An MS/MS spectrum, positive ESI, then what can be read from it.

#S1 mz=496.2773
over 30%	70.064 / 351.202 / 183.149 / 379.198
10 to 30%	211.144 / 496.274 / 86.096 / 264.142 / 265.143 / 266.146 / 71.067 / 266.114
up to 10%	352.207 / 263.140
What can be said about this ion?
C23H38N5O7+; most likely C23H37N5O7 as [M+H]+. No structure assigned. Elutes at 256 s.
Annotated peaks: 70.064 C4H8N+ | 86.096 C5H12N+ | 183.149 C10H19N2O+ | 211.144 C11H19N2O2+ | 265.143 C15H21O4+ | 266.114 C12H16N3O4+ | 266.146 C8H20N5O5+ | 351.202 C17H27N4O4+ | 379.198 C18H27N4O5+ | 496.274 precursor

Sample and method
Organism or sample type: Burkholderia thailandensis
Instrument: impact II
Study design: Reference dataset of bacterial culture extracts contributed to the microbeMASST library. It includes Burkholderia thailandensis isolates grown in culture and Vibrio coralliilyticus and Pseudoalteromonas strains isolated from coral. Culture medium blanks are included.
Run details: material: bacterial culture extract; extract: ethyl acetate (100%)
